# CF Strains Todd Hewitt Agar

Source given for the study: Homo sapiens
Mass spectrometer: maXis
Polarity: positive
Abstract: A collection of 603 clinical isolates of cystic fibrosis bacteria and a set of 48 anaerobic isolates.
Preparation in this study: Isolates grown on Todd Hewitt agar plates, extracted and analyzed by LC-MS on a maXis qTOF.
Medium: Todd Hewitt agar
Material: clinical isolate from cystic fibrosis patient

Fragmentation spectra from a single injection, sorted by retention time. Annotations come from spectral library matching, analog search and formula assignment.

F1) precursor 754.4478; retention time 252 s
dominant, > 20 %: [361.1932 / 360.1909 / 296.1959 [C15H26N3O3+]]
intermediate, 5–20 %: [754.4475 [precursor] / 492.3153 / 459.2585 / 396.2652 / 395.2644 / 297.1981 / 263.1391 [C14H19N2O3+] / 197.1276 [C10H17N2O2+] / 169.1314]
minor, ≤ 5 %: [624.2438 / 393.2495]
Interpretation: C39H60N7O8+; most likely C39H59N7O8 as [M+H]+. No structure assigned.
Possible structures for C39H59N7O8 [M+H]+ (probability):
CC(C)C(N)C(=O)N1CCCC1C(=O)NC(C(=O)NC(C(=O)N1CCCC1C(=O)N1CCCC1C(=O)NC(Cc1ccccc1)C(=O)O)C(C)C)C(C)C (in silico) (0.19)
CC(C)C(NC(=O)C1CCCN1)C(=O)NC(C(=O)NC(C(=O)N1CCCC1C(=O)N1CCCC1C(=O)NC(Cc1ccccc1)C(=O)O)C(C)C)C(C)C (in silico) (0.03)
something else (0.78)

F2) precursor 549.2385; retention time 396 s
dominant, > 20 %: [493.2096 / 477.1967 [C28H27F2N2O3+ loss of C4H5F] / 476.2023 [C29H28F2NO3+ loss of C3H4FN] / 475.2031 [C30H29F2O3+ loss of C2H3FN2] / 457.1902]
intermediate, 5–20 %: [546.4842 / 495.2195 / 468.9677 / 438.1927 / 432.7252 / 371.1537 / 361.9070 / 335.1721 / 121.1034]
Interpretation: Formula C32H31F3N2O3 ([M+H]+), rings plus double bonds: 17. No structure assigned.

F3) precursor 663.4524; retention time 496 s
dominant, > 20 %: [607.3897 [C38H56O4P+ loss of C4H8] / 552.3368 / 551.3251 [C34H48O4P+] / 496.2687 / 495.2655 [C30H40O4P+] / 439.2004 [C26H32O4P+]]
intermediate, 5–20 %: [663.4517 [precursor] / 608.3914 / 551.3939 / 521.4564 / 462.9948 / 383.1890 / 321.1254 / 254.1250]
Interpretation: Formula C42H63O4P, ion [M+H]+. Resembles Tris(2,4-di-tert-butylphenyl)phosphate (CC(C)(C)c1ccc(OP(=O)(Oc2ccc(C(C)(C)C)cc2C(C)(C)C)Oc2ccc(C(C)(C)C)cc2C(C)(C)C)c(C(C)(C)C)c1) but not peak for peak; possibly an isomer.

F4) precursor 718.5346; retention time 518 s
dominant, > 20 %: [578.5199 / 577.5183 [C37H69O4+] / 551.3258 / 265.2468]
intermediate, 5–20 %: [579.5316 [C37H71O4+] / 577.4150 / 436.2975 / 378.3015 [C23H40NO3+] / 308.7502 / 282.2493 / 151.1465 [C11H19+] / 144.0729 / 121.1057 / 109.1026]
Interpretation: PE 34:1, C39H76NO8P, [M+H]+; phosphatidylethanolamine by its class-specific fragments.

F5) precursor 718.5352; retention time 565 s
dominant, > 20 %: [579.5282 / 578.5230 / 577.5185 [C37H69O4+] / 495.2608 / 389.2448]
intermediate, 5–20 %: [679.4681 / 607.3807 / 598.4044 / 352.1759 / 327.3930 / 282.2858 / 224.1483 [C9H22NO5+] / 117.0937 / 85.1029]
Interpretation: Level 3: PE 34:1 | C39H76NO8P | [M+H]+.

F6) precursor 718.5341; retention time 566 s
dominant, > 20 %: [663.4476 / 579.5262 / 578.5226 / 577.5172 [C37H69O4+] / 233.1719 / 117.0894 [C6H13O2+]]
intermediate, 5–20 %: [716.4282 / 580.5291 [C36H70NO4+] / 334.1692 / 317.1618 / 265.2484 / 216.0997 / 154.0662 / 95.0855 [C7H11+]]
Interpretation: Lipid: PE 34:1 (C39H76NO8P, [M+H]+).
